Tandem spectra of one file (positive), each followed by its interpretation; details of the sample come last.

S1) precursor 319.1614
319.1610: 999 [C12H23N4O6+ (precursor)] | 204.0979: 420 [C7H14N3O4+ (loss of C5H9NO2)] | 70.0658: 408 [C4H8N+] | 116.0709: 262 [C5H10NO2+] | 301.1505: 190 [C12H21N4O5+ (loss of H2O)] | 158.0924: 117 [C6H12N3O2+ (loss of C6H11NO4)] | 175.1189: 97 [C6H15N4O2+ (loss of C6H8O4)] | 274.1395: 94 [C11H20N3O5+ (loss of CH3NO)] | 256.1291: 88 [C11H18N3O4+ (loss of CH5NO2)] | 84.0813: 80 [C5H10N+]
What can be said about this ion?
Ion C12H23N4O6+, likely [M+H]+ of C12H22N4O6; structure open. Likely class: Carboxylic acids and derivatives. Estimated probability 0.87. Retention time: 0.3 min.
Possible structures for C12H22N4O6 [M+H]+ (probability): Imidazolone A, NC(CCCN=C1NC(=O)C(CC(O)C(O)CO)N1)C(=O)O 0.32; NC1=NC(CC(O)C(O)CO)C(=O)N1CCCC(N)C(=O)O 0.09; N=C1NC(=O)C(CC(O)C(O)CO)N1CCCC(N)C(=O)O 0.07; CC1(O)NC(=NCCCC(N)C(=O)O)NC(C)(C(=O)O)C1O 0.04; something else 0.48

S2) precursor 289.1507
289.1505: 999 [C11H21N4O5+ (precursor)] | 70.0658: 541 [C4H8N+] | 174.0874: 441 [C6H12N3O3+ (loss of C5H9NO2)] | 175.1190: 379 [C6H15N4O2+ (loss of C5H6O3)] | 116.0708: 324 [C5H10NO2+ (loss of C6H11N3O3)] | 84.0813: 210 [C5H10N+] | 229.1298: 178 [C9H17N4O3+ (loss of C2H4O2)] | 158.0925: 161 [C6H12N3O2+ (loss of C5H9NO3)] | 114.0665: 154 [C4H8N3O+ (loss of C7H13NO4)] | 244.1293: 100 [C10H18N3O4+ (loss of CH3NO)]
Annotation?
Ion formula probably C11H21N4O5+. This ion alone may not settle the call. Estimated probability 0.72. Retention time: 0.3 min.

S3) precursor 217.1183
116.0709: 999 [C5H10NO2+ (loss of C4H7NO2)] | 84.0814: 967 [C5H10N+ (loss of C4H7NO4)] | 70.0659: 714 [C4H8N+ (loss of C5H9NO4)] | 72.0815: 530 [C4H10N+ (loss of C5H7NO4)] | 74.0608: 377 [C3H8NO+ (loss of C6H9NO3)] | 130.0865: 355 [C6H12NO2+ (loss of C3H5NO2)] | 129.1025: 353 [C6H13N2O+ (loss of C3H4O3)] | 128.1073: 301 [C7H14NO+ (loss of C2H3NO3)] | 158.0814: 250 [C7H12NO3+ (loss of C2H5NO)] | 154.0862: 238 [C8H12NO2+ (loss of CH5NO2)]
Which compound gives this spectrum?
Ion C9H17N2O4+, likely [M+H]+ of C9H16N2O4; structure open. Likely class: Carboxylic acids and derivatives. Estimated probability 0.91. Retention time: 0.4 min.
Possible structures for C9H16N2O4 [M+H]+ (probability): H-thr-pro-oh, CC(O)C(N)C(=O)N1CCCC1C(=O)O 0.43; something else 0.57

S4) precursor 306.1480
84.0814: 999 [C5H10N+] | 130.0865: 462 [C6H12NO2+ (loss of C6H12N2O2S)] | 129.1025: 325 [C6H13N2O+ (loss of C6H11NO3S)] | 306.1479: 297 [C12H24N3O4S+ (precursor)] | 70.0659: 247 [C4H8N+] | 156.0768: 223 [C6H10N3O2+ (loss of C6H14O2S)] | 110.0717: 215 [C5H8N3+ (loss of C7H16O4S)] | 148.0970: 177 [C6H14NO3+ (loss of C6H10N2OS)] | 147.1130: 164 [C6H15N2O2+ (loss of C6H9NO2S)] | 104.0534: 160 [C4H10NS+]
What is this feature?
Ion C12H24N3O4S+, likely [M+H]+ of C12H23N3O4S; structure open. Likely class: Carboxylic acids and derivatives. Estimated probability 0.97. Retention time: 0.4 min.
Possible structures for C12H23N3O4S [M+H]+ (probability): CSCCC(NC=O)C(=O)NC(CCCCN)C(=O)O (in silico) 0.19; CC(=O)NC(CCS)C(=O)NC(CCCCN)C(=O)O 0.04; something else 0.77

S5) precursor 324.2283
236.1282: 999 [C13H18NO3+ (loss of C4H12N2)] | 72.0815: 659 [C4H10N+] | 84.0814: 473 [C5H10N+] | 324.2286: 450 [C17H30N3O3+ (precursor)] | 307.2016: 344 [C17H27N2O3+ (loss of NH3)] | 279.1703: 205 [C15H23N2O3+ (loss of C2H7N)] | 137.0599: 159 [C8H9O2+ (loss of C9H21N3O)] | 130.0865: 158 [C6H12NO2+ (loss of C11H18N2O)] | 195.1130: 148 [C10H15N2O2+ (loss of C7H15NO)] | 70.0659: 133 [C4H8N+]
Annotation?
Ion C17H30N3O3+, likely [M+H]+ of C17H29N3O3; structure open. Likely class: Phenols. Estimated probability 0.94. Retention time: 0.4 min.
Possible structures for C17H29N3O3 [M+H]+ (probability): COc1cc(CCC(=O)NCCCNCCCCN)ccc1O (in silico) 0.19; COc1cc(CCC(=O)NCCCCNCCCN)ccc1O (in silico) 0.03; something else 0.78

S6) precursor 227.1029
116.0709: 999 [C5H10NO2+ (loss of C5H5NO2)] | 84.0450: 595 [C4H6NO+ (loss of C6H9NO3)] | 70.0659: 578 [C4H8N+ (loss of C6H7NO4)] | 84.0814: 290 [C5H10N+ (loss of C5H5NO4)] | 227.1029: 232 [C10H15N2O4+ (precursor)] | 181.0971: 189 [C9H13N2O2+ (loss of CH2O2)] | 209.0921: 180 [C10H13N2O3+ (loss of H2O)] | 139.0391: 159 [C7H7O3+ (loss of C3H8N2O)] | 86.0970: 94 [C5H12N+ (loss of C5H3NO4)] | 130.0865: 82 [C6H12NO2+ (loss of C4H3NO2)]
What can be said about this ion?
Ion C10H15N2O4+, likely [M+H]+ of C10H14N2O4; structure open. Likely class: Carboxylic acids and derivatives. Estimated probability 0.93. Retention time: 0.5 min.

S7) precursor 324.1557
120.0811: 999 [C8H10N+] | 236.1283: 476 [C13H18NO3+ (loss of C2H4N2O2)] | 176.1071: 428 [C11H14NO+ (loss of C4H8N2O4)] | 84.0814: 359 [C5H10N+] | 72.0815: 343 [C4H10N+] | 221.1284: 318 [C12H17N2O2+ (loss of C3H5NO3)] | 177.0872: 272 [C6H13N2O4+ (loss of C9H9NO)] | 307.2012: 233 | 74.0607: 192 [C3H8NO+] | 249.1232: 149 [C13H17N2O3+ (loss of C2H5NO2)]
Best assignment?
Ion C15H22N3O5+, likely [M+H]+ of C15H21N3O5; structure open. Estimated probability 0.94. Retention time: 0.5 min.
Possible structures for C15H21N3O5 [M+H]+ (probability): Phe-Thr-Gly, CC(O)C(NC(=O)C(N)Cc1ccccc1)C(=O)NCC(=O)O 0.53; something else 0.47

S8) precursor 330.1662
70.0659: 999 [C4H8N+] | 185.0921: 479 [C8H13N2O3+ (loss of C6H11NO3)] | 84.0814: 477 [C5H10N+] | 86.0970: 272 [C5H12N+] | 72.0815: 210 [C4H10N+] | 215.1390: 164 [C10H19N2O3+ (loss of C4H5NO3)] | 213.0864: 144 | 130.0863: 132 [C6H12NO2+] | 129.1024: 103 [C6H13N2O+] | 116.0710: 86 [C5H10NO2+]
Which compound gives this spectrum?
Ion C14H24N3O6+, likely [M+H]+ of C14H23N3O6; structure open. Estimated probability 0.97. Retention time: 0.6 min.

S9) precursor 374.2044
132.0769: 999 [C4H10N3O2+] | 86.0970: 977 [C5H12N+] | 84.0814: 736 [C5H10N+] | 87.0558: 713 [C3H7N2O+] | 70.0658: 486 [C4H8N+] | 243.1088: 472 [C9H15N4O4+ (loss of C6H13NO2)] | 226.0822: 422 [C9H12N3O4+ (loss of C6H16N2O2)] | 84.0450: 348 [C4H6NO+] | 130.0864: 303 [C6H12NO2+] | 209.0560: 301
Identity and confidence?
Ion C15H28N5O6+, likely [M+H]+ of C15H27N5O6; structure open. Estimated probability 0.97. Retention time: 0.6 min.
Possible structures for C15H27N5O6 [M+H]+ (probability): Asn-Gln-Ile, CCC(C)C(NC(=O)C(CCC(N)=O)NC(=O)C(N)CC(N)=O)C(=O)O 0.09; Asn-Gln-Leu, CC(C)CC(NC(=O)C(CCC(N)=O)NC(=O)C(N)CC(N)=O)C(=O)O 0.07; something else 0.84

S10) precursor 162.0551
162.0549: 999 [C9H8NO2+ (precursor)] | 144.0444: 128 [C9H6NO+ (loss of H2O)] | 84.0815: 62 | 134.0605: 59 [C8H8NO+ (loss of CO)] | 134.0967: 55 | 116.0496: 29 [C8H6N+ (loss of CH2O2)] | 139.9822: 19 | 105.0701: 16 | 144.1014: 14 | 56.0502: 13
What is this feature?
The ion is C9H8NO2+. Estimated probability 1.00. Retention time: 0.6 min.

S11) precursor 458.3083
458.3077: 999 [C20H40N7O5+ (precursor)] | 86.0970: 559 [C5H12N+] | 175.1189: 526 [C6H15N4O2+] | 72.0814: 338 [C4H10N+] | 70.0658: 313 [C4H8N+] | 84.0816: 232 [C5H10N+] | 129.1025: 162 [C6H13N2O+] | 171.1126: 158 [C8H15N2O2+] | 147.1131: 139 [C6H15N2O2+] | 271.1768: 132 [C12H23N4O3+ (loss of C8H17N3O2)]
What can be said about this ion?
Ion C20H40N7O5+, likely [M+H]+ of C20H39N7O5; structure open. Likely class: Polypeptides. Estimated probability 0.97. Retention time: 0.6 min.

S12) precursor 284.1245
84.0814: 999 [C5H10N+] | 249.0870: 651 [C12H13N2O4+ (loss of H2O + NH3)] | 110.0717: 550 [C5H8N3+ (loss of C7H10O5)] | 221.0916: 475 [C11H13N2O3+ (loss of CH5NO2)] | 70.0658: 385 [C4H8N+] | 130.0866: 367 [C6H12NO2+ (loss of C6H6N2O3)] | 203.0815: 341 [C11H11N2O2+ (loss of CH7NO3)] | 284.1259: 331 [C12H18N3O5+ (precursor)] | 86.0969: 276 [C5H12N+ (loss of C7H6N2O5)] | 267.0977: 179 [C12H15N2O5+ (loss of NH3)]
Annotation?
The ion is C12H18N3O5+. Likely class: Carboxylic acids and derivatives. Estimated probability 0.95. Retention time: 0.6 min.

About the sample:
Organism or sample type: Rattus norvegicus
MS platform: Q Exactive
Study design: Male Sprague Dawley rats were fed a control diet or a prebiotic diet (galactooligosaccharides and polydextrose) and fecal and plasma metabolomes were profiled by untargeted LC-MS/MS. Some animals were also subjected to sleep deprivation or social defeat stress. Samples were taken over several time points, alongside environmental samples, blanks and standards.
Sample: material: feces; treatment: prebiotic diet (GOS and polydextrose); method: C18 reverse phase, positive mode, Q Exactive; strain: Sprague Dawley; latitude and longitude as deposited: 42.06 N, 87.67 W; extract: methanol-water methanol-water (1:1); time: time point 1
Dataset: ONR Primary - Stool and Plasma
